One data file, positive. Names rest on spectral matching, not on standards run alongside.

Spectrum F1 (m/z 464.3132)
84.081[0.06] / 90.977[0.02] / 92.065[0.03] / 95.086[0.04] / 97.099[0.03] / 98.985[0.11] / 110.101[0.03] / 140.146[0.03] / 155.011[0.10] C3H8O5P+ / 181.777[0.03] / 218.050[0.03] / 231.208[0.02] / 249.112[0.03] / 292.300[1.00] C20H38N+ loss of C3H9O6P / 293.303[0.29] / 294.208[0.03] / 294.312[0.05] / 310.310[0.38] C20H40NO+ loss of C3H7O5P / 310.363[0.03] / 311.314[0.10] / 312.316[0.03] / 327.288[0.04] / 342.973[0.02] / 343.225[0.03] / 390.275[0.12] C20H41NO4P+ loss of C3H6O2 / 391.288[0.03] / 446.300[0.21] C23H45NO5P+ loss of H2O / 464.317[0.19] C23H47NO6P+ precursor
Annotation?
C23H46NO6P, [M+H]+: LPE O-18:2 or an isomer (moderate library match). (ether lysophosphatidylethanolamine). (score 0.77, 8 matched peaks). Observed at 407 s.

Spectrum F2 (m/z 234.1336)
83.051[0.15] C5H7O+ loss of C5H13NO4 / 90.032[0.07] / 100.047[0.05] / 100.968[0.06] / 101.059[0.32] C5H9O2+ loss of C5H11NO3 / 109.105[0.06] / 111.043[0.75] C6H7O2+ loss of C4H13NO3 / 111.064[0.06] / 112.048[0.11] / 113.057[0.26] / 127.076[0.24] C7H11O2+ loss of C3H9NO3 / 127.103[0.06] / 129.052[0.06] / 130.060[0.06] / 131.004[0.05] / 137.059[0.10] C8H9O2+ loss of C2H11NO3 / 144.101[0.05] / 155.070[1.00] C8H11O3+ loss of C2H9NO2 / 156.075[0.09] / 163.041[0.06] / 167.017[0.06] / 173.081[0.58] C8H13O4+ loss of C2H7NO / 174.082[0.16] / 174.109[0.06] / 175.858[0.08] / 193.971[0.05] / 199.096[0.06] C10H15O4+ loss of H2O + NH3 / 217.107[0.56] C10H17O5+ loss of NH3
Best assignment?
Ion formula C10H20NO5+; adduct and structure open. Estimated probability 1.00. Observed at 182 s.

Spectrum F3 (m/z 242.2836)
96.887[0.09] / 100.113[0.24] C6H14N+ loss of C10H22 / 101.113[0.08] / 102.129[0.09] C6H16N+ loss of C10H20 / 107.065[0.10] / 109.066[0.10] / 111.116[0.08] C8H15+ loss of C8H21N / 116.972[0.08] / 121.073[0.08] / 124.084[0.08] / 130.160[0.13] C8H20N+ loss of C8H16 / 131.164[0.08] / 141.075[0.12] / 142.160[1.00] C9H20N+ loss of C7H16 / 158.962[0.08] / 168.017[0.09] / 173.111[0.08] / 182.102[0.11] / 184.070[0.09] / 184.206[0.28] C12H26N+ loss of C4H10 / 185.118[0.08] / 185.208[0.09] / 186.220[0.53] C12H28N+ loss of C4H8 / 187.223[0.09] / 198.226[0.13] / 199.227[0.10] / 227.133[0.08] / 242.286[0.75] C16H36N+ precursor
Best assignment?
Ion formula C16H36N+; adduct and structure open. Class: Organonitrogen compounds. Estimated probability 0.98. Observed at 841 s.

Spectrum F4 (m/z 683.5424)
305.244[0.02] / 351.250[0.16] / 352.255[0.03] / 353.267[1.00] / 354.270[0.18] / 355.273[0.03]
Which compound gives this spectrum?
Ion formula C38H76NaO8+; adduct and structure open. Estimated probability 0.99. Observed at 475 s.

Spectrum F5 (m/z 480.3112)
65.962[0.05] / 86.096[0.17] C5H12N+ / 86.112[0.07] / 95.088[0.06] / 97.100[0.05] C7H13+ / 98.988[0.05] / 104.107[0.55] C5H14NO+ / 109.100[0.06] C8H13+ / 124.018[0.10] / 125.000[0.56] C2H6O4P+ / 137.001[0.05] C3H6O4P+ / 137.132[0.05] C10H17+ / 165.165[0.05] C12H21+ / 166.063[0.09] C5H13NO3P+ / 173.027[0.05] / 181.027[0.27] C5H10O5P+ / 182.948[0.05] / 184.074[1.00] C5H15NO4P+ / 186.079[0.06] / 240.100[0.27] / 241.102[0.08] / 247.237[0.05] / 266.252[0.05] / 308.294[0.18] C20H38NO+ loss of C3H9O6P / 309.299[0.07] / 339.288[0.59] C21H39O3+ loss of C2H8NO4P / 340.293[0.21] / 347.869[0.05]
What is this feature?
Ion formula C23H47NO7P+; adduct and structure open. Class: Glycerophospholipids. Estimated probability 1.00. Observed at 403 s.

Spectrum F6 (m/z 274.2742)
66.905[0.02] / 79.052[0.01] / 88.077[0.04] C4H10NO+ loss of C12H26O / 95.087[0.02] / 102.091[0.05] C5H12NO+ loss of C11H24O / 106.088[0.08] C4H12NO2+ loss of C12H24 / 131.091[0.01] / 133.074[0.01] / 137.092[0.01] / 144.089[0.01] / 149.073[0.02] / 170.220[0.01] / 179.102[0.01] / 184.211[0.01] / 195.133[0.01] / 212.235[0.01] / 214.915[0.01] / 228.231[0.01] C14H30NO+ loss of C2H6O / 230.248[0.04] C14H32NO+ loss of C2H4O / 231.253[0.02] / 238.258[0.01] / 248.059[0.01] / 250.935[0.01] / 256.263[0.18] C16H34NO+ loss of H2O / 257.266[0.03] / 257.305[0.01] / 271.185[0.01] / 274.274[1.00] C16H36NO2+ precursor
Which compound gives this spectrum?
Ion formula C16H36NO2+; adduct and structure open. Estimated probability 0.91. Observed at 313 s.
Ranked candidates: 28% Palmitic acid, CCCCCCCCCCCCCCCC(=O)O as [M+NH4]+; 19% Lauryldiethanolamine, CCCCCCCCCCCCN(CCO)CCO as [M+H]+; 53% not listed

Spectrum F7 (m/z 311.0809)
92.050[0.17] C6H6N+ / 93.054[0.03] / 99.056[0.02] / 108.044[0.58] C6H6NO+ / 109.047[0.03] / 125.057[0.02] / 126.065[0.02] / 127.051[0.04] / 140.044[0.03] / 141.052[0.09] / 154.062[0.15] C6H8N3O2+ loss of C6H7NO2S / 155.068[0.09] / 156.012[0.44] C6H6NO2S+ loss of C6H9N3O2 / 156.077[1.00] C6H10N3O2+ loss of C6H5NO2S / 157.016[0.03] / 157.051[0.03] / 157.081[0.10] / 158.080[0.03] / 173.059[0.16] / 218.024[0.22] C6H8N3O4S+ loss of C6H7N / 230.080[0.13] / 231.089[0.02] / 245.103[0.26] C12H13N4O2+ loss of H2O2S / 246.105[0.04] / 311.082[0.27] C12H15N4O4S+ precursor
What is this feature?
Ion formula C12H15N4O4S+; adduct and structure open. Class: Benzene and substituted derivatives. Estimated probability 1.00. Observed at 233 s.

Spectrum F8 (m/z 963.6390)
111.122[0.03] / 142.026[0.03] / 155.014[0.03] / 198.051[0.04] / 216.062[0.07] C5H15NO6P+ / 267.264[0.03] / 310.309[0.06] C20H40NO+ / 311.314[0.03] / 341.305[0.93] / 342.309[0.24] / 343.312[0.03] / 421.272[0.14] / 422.276[0.05] / 464.313[0.29] / 465.321[0.10] / 466.246[0.03] / 466.320[0.04] / 482.322[1.00] / 483.326[0.28] / 484.331[0.04] / 504.308[0.02] / 526.283[0.04]
Annotation?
Ion formula C46H97N2O14P2+; adduct and structure open. Class: Glycerophospholipids. Estimated probability 0.95. Observed at 425 s.

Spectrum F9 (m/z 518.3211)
83.084[0.02] C6H11+ / 95.085[0.02] C7H11+ / 104.108[0.29] C5H14NO+ / 137.134[0.03] / 146.981[0.21] C2H5NaO4P+ / 147.984[0.04] / 184.078[0.02] / 313.273[0.27] C19H37O3+ / 314.276[0.07] / 415.221[0.06] C19H37NaO6P+ loss of C5H13NO / 416.228[0.03] / 459.248[1.00] C21H41NaO7P+ loss of C3H9N / 459.327[0.03] / 460.251[0.28] / 461.253[0.04] / 479.317[0.02] / 518.320[0.10] C24H50NNaO7P+ precursor
Best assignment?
Tentative: LPC 16:0 (C24H50NO7P, [M+Na]+). Class: lysophosphatidylcholine. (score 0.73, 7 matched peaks). Observed at 392 s.

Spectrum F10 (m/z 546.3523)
86.098[0.04] C5H12N+ / 97.100[0.02] / 104.083[0.02] / 104.107[0.44] C5H14NO+ / 105.110[0.04] / 109.102[0.03] C8H13+ / 146.982[0.27] C2H5NaO4P+ / 164.992[0.03] / 176.993[0.04] / 190.159[0.02] / 207.999[0.03] / 209.116[0.02] / 247.203[0.04] / 267.263[0.03] / 285.271[0.02] / 325.004[0.02] / 341.304[0.29] C21H41O3+ / 342.308[0.07] / 343.313[0.02] / 373.211[0.02] / 401.719[0.03] / 443.258[0.03] / 461.259[0.03] / 461.309[0.02] / 487.280[1.00] C23H45NaO7P+ loss of C3H9N / 488.282[0.29] / 489.288[0.06] / 546.352[0.21] C26H54NNaO7P+ precursor
What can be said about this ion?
[M+Na]+ of C26H54NO7P. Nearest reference: LPC 18:0; the fit is partial. Branching and the place of the chain on the backbone are not determined. Class: lysophosphatidylcholine. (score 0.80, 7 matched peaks). Observed at 430 s.

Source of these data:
Source: Homo sapiens
Instrument: maXis
This injection: method: RPLC positive mode, maXis impact HD; material: breast milk
Dataset: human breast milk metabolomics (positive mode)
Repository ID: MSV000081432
